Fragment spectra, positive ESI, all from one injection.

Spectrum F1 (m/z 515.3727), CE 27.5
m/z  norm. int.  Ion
53.0394  46  C4H5+
55.0551  185  C4H7+
57.0344  74  C3H5O+
67.0550  551  C5H7+
69.0706  175  C5H9+
79.0549  529  C6H7+
81.0705  448  C6H9+
83.0497  81  C5H7O+
83.0861  69  C6H11+
91.0547  320  C7H7+
93.0703  550  C7H9+
95.0496  62  C6H7O+
95.0859  282  C7H11+
97.0654  74  C6H9O+
97.1017  86  C7H13+
105.0702  216  C8H9+
107.0858  309  C8H11+
109.1014  114  C8H13+
117.0702  117  C9H9+
119.0857  190  C9H11+
121.1013  159  C9H13+
129.0697  51  C10H9+
131.0855  195  C10H11+
133.1011  140  C10H13+
135.1169  317  C10H15+
143.0857  72  C11H11+
145.1011  191  C11H13+
147.1172  58  C11H15+
157.1006  64  C12H13+
159.1165  106  C12H15+
171.1162  50  C13H15+
173.1322  93  C13H17+
185.1326  52  C14H17+
405.3130  46
423.3248  91  C29H43O2+ (loss of C3H8O3)
515.3727  1000  C32H51O5+ precursor
Identity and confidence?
Composition C32H51O5+; not identified further. Confidence 0.99.

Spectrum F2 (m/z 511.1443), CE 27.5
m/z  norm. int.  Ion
67.0548  82  C5H7+
83.0497  110  C5H7O+
93.0340  75  C6H5O+
111.0443  124  C6H7O2+
125.0232  64  C6H5O3+
135.0440  155  C8H7O2+
139.0392  175  C7H7O3+
141.0697  132  C11H9+
145.0288  67  C9H5O2+
152.0618  54
153.0694  149  C12H9+
163.0389  1000  C9H7O3+
165.0694  223  C13H9+
169.0647  108  C12H9O+
181.0647  303  C13H9O+
185.0597  126  C12H9O2+
187.0386  63  C11H7O3+
193.0651  97  C14H9O+
197.0597  227  C13H9O2+
199.0757  85  C13H11O2+
209.0598  192  C14H9O2+
211.0754  105  C14H11O2+
213.0547  219  C13H9O3+
221.0599  74  C15H9O2+
227.0704  202  C14H11O3+
237.0540  207  C15H9O3+
239.0704  114  C15H11O3+
241.0493  303  C14H9O4+
255.0650  256  C15H11O4+
259.0599  87  C14H11O5+
265.0493  93  C16H9O4+
273.0754  72  C15H13O5+
283.0598  680  C16H11O5+
291.0855  64  C15H15O6+
301.0705  239  C16H13O6+
319.0806  86  C16H15O7+ (loss of C7H12O6)
What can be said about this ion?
Ion formula probably C23H27O13+. Confidence 0.90.

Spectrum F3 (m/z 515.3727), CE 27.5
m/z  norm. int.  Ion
55.0551  177  C4H7+
57.0342  72  C3H5O+
67.0550  544  C5H7+
69.0706  129  C5H9+
79.0549  525  C6H7+
81.0340  44  C5H5O+
81.0705  379  C6H9+
83.0498  95  C5H7O+
83.0860  65  C6H11+
91.0547  264  C7H7+
93.0703  579  C7H9+
95.0496  73  C6H7O+
95.0860  298  C7H11+
97.0651  90  C6H9O+
97.1017  77  C7H13+
105.0701  218  C8H9+
107.0858  299  C8H11+
109.1015  136  C8H13+
117.0697  121  C9H9+
119.0857  151  C9H11+
121.1013  162  C9H13+
131.0854  139  C10H11+
133.1012  128  C10H13+
135.1168  380  C10H15+
145.1010  193  C11H13+
147.1168  67  C11H15+
157.1015  59  C12H13+
159.1170  110  C12H15+
163.1111  46  C11H15O+
171.1168  62  C13H15+
173.1322  76  C13H17+
181.1226  52  C11H17O2+
185.1323  48  C14H17+
423.3253  103  C29H43O2+ (loss of C3H8O3)
497.3619  55  C32H49O4+ (loss of H2O)
515.3728  1000  C32H51O5+ precursor
What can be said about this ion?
Composition C32H51O5+; not identified further. Confidence 0.99.

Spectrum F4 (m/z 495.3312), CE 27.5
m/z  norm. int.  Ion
55.0550  124  C4H7+
57.0707  80  C4H9+
67.0549  289  C5H7+
69.0706  172  C5H9+
79.0549  165  C6H7+
81.0705  415  C6H9+
85.0653  295  C5H9O+
91.0547  95  C7H7+
93.0703  203  C7H9+
95.0496  72  C6H7O+
95.0860  265  C7H11+
99.0081  92  C4H3O3+
105.0703  77  C8H9+
107.0493  71  C7H7O+
107.0858  177  C8H11+
109.0650  121  C7H9O+
109.1014  174  C8H13+
121.0649  69  C8H9O+
121.1013  98  C9H13+
123.1167  75  C9H15+
131.0857  74  C10H11+
177.0544  74  C10H9O3+
181.0493  185  C9H9O4+
189.0909  182  C12H13O2+
195.0651  391  C10H11O4+
209.0806  140  C11H13O4+
219.1374  84  C14H19O2+
223.0963  271  C12H15O4+
237.1118  258  C13H17O4+
249.1120  170  C14H17O4+
293.1749  70  C17H25O4+
375.2524  190  C23H35O4+ (loss of C5H12O3)
441.2995  93  C28H41O4+ (loss of 3 H2O)
459.3103  1000  C28H43O5+ (loss of 2 H2O)
477.3221  613  C28H45O6+ (loss of H2O)
495.3324  292  C28H47O7+ precursor
What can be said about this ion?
Composition C28H47O7+; not identified further. Confidence 0.98.

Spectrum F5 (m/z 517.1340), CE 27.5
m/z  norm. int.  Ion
89.0391  92  C7H5+
107.0496  42  C7H7O+
117.0337  98  C8H5O+
135.0441  234  C8H7O2+
145.0283  135  C9H5O2+
163.0389  1000  C9H7O3+
319.0810  31
337.0912  37
Which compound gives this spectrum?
Isochlorogenic acid A, O=C(C=Cc1ccc(O)c(O)c1)OC1CC(O)(C(=O)O)CC(OC(=O)C=Cc2ccc(O)c(O)c2)C1O or a close isomer (C25H24O12, [M+H]+). Confidence 0.94.
Structure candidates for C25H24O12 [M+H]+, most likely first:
0.42 Isochlorogenic acid A, O=C(C=Cc1ccc(O)c(O)c1)OC1CC(O)(C(=O)O)CC(OC(=O)C=Cc2ccc(O)c(O)c2)C1O
0.17 3,4-di-O-caffeoylquinic acid, O=C(C=Cc1ccc(O)c(O)c1)OC1CC(O)(C(=O)O)CC(O)C1OC(=O)C=Cc1ccc(O)c(O)c1
0.13 Cynarin, O=C(C=Cc1ccc(O)c(O)c1)OC1CC(OC(=O)C=Cc2ccc(O)c(O)c2)(C(=O)O)CC(O)C1O
0.06 1,4-Dicaffeoylquinic acid, O=C(C=Cc1ccc(O)c(O)c1)OC1C(O)CC(OC(=O)C=Cc2ccc(O)c(O)c2)(C(=O)O)CC1O
0.22 none of these

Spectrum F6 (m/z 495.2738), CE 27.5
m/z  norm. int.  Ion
55.0550  325  C4H7+
57.0343  209  C3H5O+
67.0549  648  C5H7+
69.0705  126  C5H9+
79.0548  495  C6H7+
81.0340  859  C5H5O+
81.0704  714  C6H9+
83.0498  244  C5H7O+
83.0860  387  C6H11+
85.0290  370  C4H5O2+
91.0546  660  C7H7+
93.0702  511  C7H9+
95.0496  516  C6H7O+
95.0859  512  C7H11+
105.0702  519  C8H9+
107.0493  123  C7H7O+
107.0857  250  C8H11+
109.0649  121  C7H9O+
111.0807  200  C7H11O+
119.0856  363  C9H11+
121.0647  111  C8H9O+
121.1014  234  C9H13+
129.0697  230  C10H9+
131.0854  283  C10H11+
133.1011  257  C10H13+
145.1009  178  C11H13+
147.1167  202  C11H15+
149.0960  107  C10H13O+
157.1011  258  C12H13+
175.1117  283  C12H15O+
193.1222  816  C12H17O2+
211.1326  1000  C12H19O3+
243.1011  160  C15H15O3+
449.2676  131  C29H37O4+ (loss of CH2O2)
459.2532  146  C30H35O4+ (loss of 2 H2O)
477.2637  290  C30H37O5+ (loss of H2O)
What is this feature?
Ion formula probably C30H39O6+. Confidence 0.63.

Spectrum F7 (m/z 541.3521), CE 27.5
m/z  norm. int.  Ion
55.0187  69  C3H3O+
55.0551  186  C4H7+
67.0550  287  C5H7+
69.0706  141  C5H9+
79.0549  288  C6H7+
81.0341  277  C5H5O+
81.0705  280  C6H9+
83.0862  114  C6H11+
91.0547  284  C7H7+
93.0703  204  C7H9+
95.0496  158  C6H7O+
95.0861  147  C7H11+
97.1017  102  C7H13+
105.0702  234  C8H9+
107.0494  72  C7H7O+
107.0859  144  C8H11+
109.1014  89  C8H13+
117.0700  124  C9H9+
119.0858  204  C9H11+
121.1015  71  C9H13+
129.0701  118  C10H9+
131.0856  175  C10H11+
133.1013  151  C10H13+
143.0854  104  C11H11+
145.1011  133  C11H13+
155.0855  72  C12H11+
157.1012  130  C12H13+
169.1012  109  C13H13+
171.1164  70  C13H15+
183.1170  72  C14H15+
193.1226  86  C12H17O2+
275.2009  150  C18H27O2+
449.3049  133  C30H41O3+ (loss of C3H8O3)
467.3157  92  C30H43O4+ (loss of C3H6O2)
523.3423  121  C33H47O5+ (loss of H2O)
541.3524  1000  C33H49O6+ precursor
Annotation?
Composition C33H49O6+; not identified further. Confidence 0.97.

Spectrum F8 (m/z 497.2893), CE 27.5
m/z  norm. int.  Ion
55.0550  178  C4H7+
67.0549  329  C5H7+
79.0548  284  C6H7+
81.0705  670  C6H9+
91.0548  278  C7H7+
93.0704  593  C7H9+
95.0859  1000  C7H11+
105.0701  288  C8H9+
107.0858  423  C8H11+
109.0651  787  C7H9O+
109.1015  229  C8H13+
119.0860  333  C9H11+
121.1011  237  C9H13+
123.0803  147  C8H11O+
131.0855  216  C10H11+
133.1008  295  C10H13+
143.0857  196  C11H11+
145.1012  308  C11H13+
147.1167  154  C11H15+
155.0703  304  C8H11O3+
157.1015  303  C12H13+
159.0808  152  C11H11O+
159.1172  310  C12H15+
169.1010  186  C13H13+
171.1165  208  C13H15+
173.1330  148  C13H17+
183.1168  199  C14H15+
199.1118  213  C14H15O+
209.1324  176  C16H17+
213.1273  213  C15H17O+
339.1953  163  C22H27O3+ (loss of C8H14O3)
343.2269  163  C22H31O3+ (loss of C8H10O3)
433.2734  239  C29H37O3+ (loss of CH2O2 + H2O)
461.2674  168  C30H37O4+ (loss of 2 H2O)
479.2779  441  C30H39O5+ (loss of H2O)
497.2889  187  C30H41O6+ precursor
What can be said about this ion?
Composition C30H41O6+; not identified further. Confidence 0.99.

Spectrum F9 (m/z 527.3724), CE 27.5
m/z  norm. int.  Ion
55.0550  164  C4H7+
67.0549  267  C5H7+
69.0706  123  C5H9+
79.0548  220  C6H7+
81.0340  89  C5H5O+
81.0704  270  C6H9+
83.0860  61  C6H11+
91.0547  223  C7H7+
93.0703  186  C7H9+
95.0859  180  C7H11+
105.0701  197  C8H9+
107.0859  125  C8H11+
109.1014  90  C8H13+
117.0699  93  C9H9+
119.0857  146  C9H11+
121.1013  82  C9H13+
129.0699  107  C10H9+
131.0855  203  C10H11+
133.1012  108  C10H13+
135.1167  59  C10H15+
143.0854  134  C11H11+
145.1010  159  C11H13+
147.1166  78  C11H15+
155.0853  94  C12H11+
157.1010  138  C12H13+
159.1167  115  C12H15+
169.1010  99  C13H13+
171.1166  109  C13H15+
173.1324  68  C13H17+
183.1166  106  C14H15+
185.1324  71  C14H17+
197.1323  78  C15H17+
435.3257  176  C30H43O2+ (loss of C3H8O3)
453.3365  80  C30H45O3+ (loss of C3H6O2)
509.3614  74  C33H49O4+ (loss of H2O)
527.3723  1000  C33H51O5+ precursor
Annotation?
Composition C33H51O5+; not identified further. Confidence 0.97.

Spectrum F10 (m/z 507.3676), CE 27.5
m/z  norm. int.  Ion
55.0550  268  C4H7+
57.0707  298  C4H9+
67.0550  1000  C5H7+
69.0706  253  C5H9+
71.0863  183  C5H11+
79.0549  371  C6H7+
81.0340  77  C5H5O+
81.0705  861  C6H9+
83.0861  242  C6H11+
85.1018  87  C6H13+
91.0546  279  C7H7+
93.0703  431  C7H9+
95.0860  558  C7H11+
97.1016  204  C7H13+
105.0702  150  C8H9+
107.0859  299  C8H11+
109.1015  430  C8H13+
117.0702  83  C9H9+
119.0856  147  C9H11+
121.1011  164  C9H13+
123.1170  119  C9H15+
125.0965  105  C8H13O+
131.0858  102  C10H11+
133.1011  162  C10H13+
135.1170  124  C10H15+
145.1012  75  C11H13+
147.1167  92  C11H15+
149.1325  164  C11H17+
159.1166  133  C12H15+
173.1174  127  C9H17O3+
189.1119  83  C9H17O4+
227.1271  103  C12H19O4+
229.1438  242  C12H21O4+
261.2214  170  C18H29O+
335.2577  180  C21H35O3+ (loss of C9H16O3)
489.3573  301  C30H49O5+ (loss of H2O)
What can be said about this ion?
Composition C30H51O6+; not identified further. Confidence 0.99.

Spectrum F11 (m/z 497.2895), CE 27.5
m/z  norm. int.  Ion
67.0550  381  C5H7+
79.0548  316  C6H7+
81.0706  711  C6H9+
91.0548  299  C7H7+
93.0703  473  C7H9+
95.0495  181  C6H7O+
95.0860  932  C7H11+
105.0704  433  C8H9+
107.0856  329  C8H11+
109.0650  1000  C7H9O+
109.1016  228  C8H13+
119.0858  403  C9H11+
121.1012  288  C9H13+
131.0855  188  C10H11+
133.1008  299  C10H13+
135.0806  171  C9H11O+
135.1163  157  C10H15+
143.0856  212  C11H11+
145.1013  380  C11H13+
147.1165  179  C11H15+
155.0701  367  C8H11O3+
155.0851  202  C12H11+
157.1014  284  C12H13+
159.1170  271  C12H15+
169.1008  199  C13H13+
171.1167  220  C13H15+
183.1170  191  C14H15+
185.1331  169  C14H17+
197.1322  164  C15H17+
209.1331  189  C16H17+
245.1163  151  C15H17O3+
343.2267  176  C22H31O3+ (loss of C8H10O3)
433.2738  214  C29H37O3+ (loss of CH2O2 + H2O)
451.2805  152
479.2783  374  C30H39O5+ (loss of H2O)
497.2879  401  C30H41O6+ precursor
Which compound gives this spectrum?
Composition C30H41O6+; not identified further. Confidence 0.99.

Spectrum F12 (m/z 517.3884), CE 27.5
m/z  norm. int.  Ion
55.0550  139  C4H7+
67.0549  346  C5H7+
69.0706  138  C5H9+
69.9882  54
79.0548  250  C6H7+
81.0704  384  C6H9+
83.0861  77  C6H11+
91.0547  231  C7H7+
93.0703  330  C7H9+
95.0859  286  C7H11+
97.1015  42  C7H13+
105.0702  287  C8H9+
107.0858  230  C8H11+
109.1013  163  C8H13+
117.0700  93  C9H9+
119.0857  252  C9H11+
121.1013  185  C9H13+
131.0854  191  C10H11+
133.1010  191  C10H13+
135.1166  99  C10H15+
143.0856  62  C11H11+
145.1010  195  C11H13+
147.1165  142  C11H15+
149.1324  73  C11H17+
157.1012  61  C12H13+
159.1167  130  C12H15+
161.1323  82  C12H17+
171.1171  51  C13H15+
173.1326  100  C13H17+
175.1480  46  C13H19+
185.1326  51  C14H17+
187.1484  46  C14H19+
425.3408  137  C29H45O2+ (loss of C3H8O3)
443.3530  72  C29H47O3+ (loss of C3H6O2)
499.3779  194  C32H51O4+ (loss of H2O)
517.3889  1000  C32H53O5+ precursor
Best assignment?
Composition C32H53O5+; not identified further. Confidence 0.98.

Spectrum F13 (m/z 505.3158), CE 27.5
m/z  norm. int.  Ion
55.0551  90  C4H7+
67.0550  194  C5H7+
69.0706  68  C5H9+
79.0548  81  C6H7+
81.0705  164  C6H9+
85.0653  79  C5H9O+
91.0546  85  C7H7+
93.0703  133  C7H9+
95.0496  59  C6H7O+
95.0860  329  C7H11+
105.0701  78  C8H9+
107.0857  121  C8H11+
109.1015  207  C8H13+
111.0441  63  C6H7O2+
119.0858  91  C9H11+
121.0650  57  C8H9O+
121.1015  85  C9H13+
123.0806  117  C8H11O+
125.0960  59  C8H13O+
131.0856  72  C10H11+
133.1012  63  C10H13+
135.0804  89  C9H11O+
137.0597  92  C8H9O2+
137.0960  132  C9H13O+
149.0961  118  C10H13O+
151.0754  304  C9H11O2+
159.0805  85  C11H11O+
165.0910  802  C10H13O2+
177.0909  1000  C11H13O2+
189.0907  85  C12H13O2+
191.1066  430  C12H15O2+
199.1117  57  C14H15O+
203.1065  199  C13H15O2+
205.1223  386  C13H17O2+
469.2985  62
487.3086  65
What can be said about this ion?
C29H45O7+; most likely C29H44O7 as [M+H]+. No structure assigned. Likely class: Prenol lipids. Confidence 0.73.

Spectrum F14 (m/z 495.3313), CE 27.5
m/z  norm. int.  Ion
55.0550  265  C4H7+
67.0550  440  C5H7+
69.0706  236  C5H9+
79.0548  264  C6H7+
81.0341  266  C5H5O+
81.0704  662  C6H9+
83.0861  181  C6H11+
85.0289  112  C4H5O2+
85.0654  166  C5H9O+
91.0546  299  C7H7+
93.0704  323  C7H9+
95.0497  175  C6H7O+
95.0859  419  C7H11+
99.0083  132  C4H3O3+
105.0703  167  C8H9+
107.0858  258  C8H11+
109.1014  271  C8H13+
119.0858  152  C9H11+
121.1014  189  C9H13+
123.1170  134  C9H15+
147.1168  121  C11H15+
175.1116  114  C12H15O+
177.0547  115  C10H9O3+
181.0497  224  C9H9O4+
189.0907  295  C12H13O2+
193.1220  273  C12H17O2+
195.0652  530  C10H11O4+
209.0805  238  C11H13O4+
211.1325  211  C12H19O3+
223.0963  324  C12H15O4+
237.1119  344  C13H17O4+
249.1117  244  C14H17O4+
441.3002  184  C28H41O4+ (loss of 3 H2O)
459.3113  839  C28H43O5+ (loss of 2 H2O)
477.3226  1000  C28H45O6+ (loss of H2O)
495.3292  410  C28H47O7+ precursor
Which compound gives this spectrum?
Composition C28H47O7+; not identified further. Confidence 0.98.

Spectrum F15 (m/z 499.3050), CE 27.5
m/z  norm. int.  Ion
55.0550  200  C4H7+
67.0550  381  C5H7+
79.0548  344  C6H7+
81.0705  526  C6H9+
91.0548  471  C7H7+
93.0704  704  C7H9+
95.0860  1000  C7H11+
105.0703  397  C8H9+
107.0860  607  C8H11+
109.0650  565  C7H9O+
109.1014  287  C8H13+
119.0859  521  C9H11+
121.1015  320  C9H13+
131.0855  338  C10H11+
133.1012  362  C10H13+
135.0806  251  C9H11O+
137.0598  248  C8H9O2+
143.0854  285  C11H11+
145.1009  520  C11H13+
147.1168  270  C11H15+
155.0703  226  C8H11O3+
155.0854  200  C12H11+
157.1013  347  C12H13+
159.1168  381  C12H15+
161.0962  259  C11H13O+
169.1011  244  C13H13+
171.0803  210  C12H11O+
171.1167  362  C13H15+
185.1327  213  C14H17+
213.1274  405  C15H17O+
227.1433  197  C16H19O+
231.1384  197  C15H19O2+
327.2327  204  C22H31O2+ (loss of C8H12O4)
445.2730  396  C30H37O3+ (loss of 3 H2O)
463.2831  361  C30H39O4+ (loss of 2 H2O)
481.2939  347  C30H41O5+ (loss of H2O)
Best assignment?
Composition C30H43O6+; not identified further. Confidence 1.00.

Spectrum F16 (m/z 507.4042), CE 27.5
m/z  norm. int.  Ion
55.0550  135  C4H7+
57.0342  31  C3H5O+
57.0707  423  C4H9+
67.0550  515  C5H7+
69.0706  200  C5H9+
71.0496  28  C4H7O+
71.0862  303  C5H11+
79.0548  252  C6H7+
81.0704  643  C6H9+
83.0497  42  C5H7O+
83.0860  202  C6H11+
85.1016  123  C6H13+
91.0547  164  C7H7+
93.0703  351  C7H9+
95.0495  45  C6H7O+
95.0860  350  C7H11+
97.0651  56  C6H9O+
97.1016  77  C7H13+
99.0806  32  C6H11O+
105.0703  57  C8H9+
107.0859  175  C8H11+
109.1013  130  C8H13+
111.0806  32  C7H11O+
117.0701  65  C9H9+
121.1013  95  C9H13+
123.1168  62  C9H15+
131.0854  50  C10H11+
133.1014  60  C10H13+
135.1165  51  C10H15+
137.1324  40  C10H17+
149.1323  198  C11H17+
159.1166  87  C12H15+
177.1274  58  C12H17O+
195.1377  137  C12H19O2+
239.2370  112  C16H31O+
507.4040  1000  C31H55O5+ precursor
What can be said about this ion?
Ion formula probably C31H55O5+.

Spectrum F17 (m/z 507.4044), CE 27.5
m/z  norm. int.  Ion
53.0393  32  C4H5+
55.0551  189  C4H7+
57.0343  25
57.0707  406  C4H9+
67.0550  593  C5H7+
69.0706  202  C5H9+
71.0862  272  C5H11+
79.0549  244  C6H7+
81.0341  62  C5H5O+
81.0705  749  C6H9+
83.0861  259  C6H11+
85.0655  36  C5H9O+
85.1017  181  C6H13+
91.0547  151  C7H7+
93.0704  323  C7H9+
95.0496  52  C6H7O+
95.0860  379  C7H11+
97.0653  56  C6H9O+
97.1017  89  C7H13+
105.0701  64  C8H9+
107.0859  201  C8H11+
109.1014  148  C8H13+
111.0810  53  C7H11O+
117.0701  61  C9H9+
121.1012  107  C9H13+
123.1171  88  C9H15+
131.0857  53  C10H11+
133.1011  88  C10H13+
135.1169  87  C10H15+
137.1326  42  C10H17+
149.1326  245  C11H17+
159.1169  90  C12H15+
177.1281  55  C12H17O+
195.1380  109  C12H19O2+
239.2372  115  C16H31O+
507.4045  1000  C31H55O5+ precursor
What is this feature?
Ion formula probably C31H55O5+.

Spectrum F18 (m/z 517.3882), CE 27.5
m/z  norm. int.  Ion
55.0551  149  C4H7+
67.0550  277  C5H7+
69.0706  123  C5H9+
79.0549  177  C6H7+
81.0705  312  C6H9+
83.0860  82  C6H11+
91.0547  182  C7H7+
93.0703  256  C7H9+
95.0860  242  C7H11+
97.1016  41  C7H13+
105.0702  218  C8H9+
107.0857  171  C8H11+
109.1014  123  C8H13+
117.0700  75  C9H9+
119.0857  205  C9H11+
121.1013  149  C9H13+
129.0701  44  C10H9+
131.0855  159  C10H11+
133.1012  160  C10H13+
135.1168  70  C10H15+
145.1011  145  C11H13+
147.1167  125  C11H15+
149.1326  60  C11H17+
157.1010  50  C12H13+
159.1167  111  C12H15+
161.1322  63  C12H17+
171.1164  47  C13H15+
173.1322  98  C13H17+
175.1483  43  C13H19+
185.1325  54  C14H17+
187.1477  52  C14H19+
407.3289  55
425.3407  125  C29H45O2+ (loss of C3H8O3)
443.3515  64  C29H47O3+ (loss of C3H6O2)
499.3777  208  C32H51O4+ (loss of H2O)
517.3882  1000  C32H53O5+ precursor
Identity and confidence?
Composition C32H53O5+; not identified further. Confidence 0.98.

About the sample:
Organism listed for the study: Kadsura longipedunculata
Instrument: Q Exactive
Data set: Reference metabolome of Kadsura longipedunculata, several tissues, redundant spectra removed
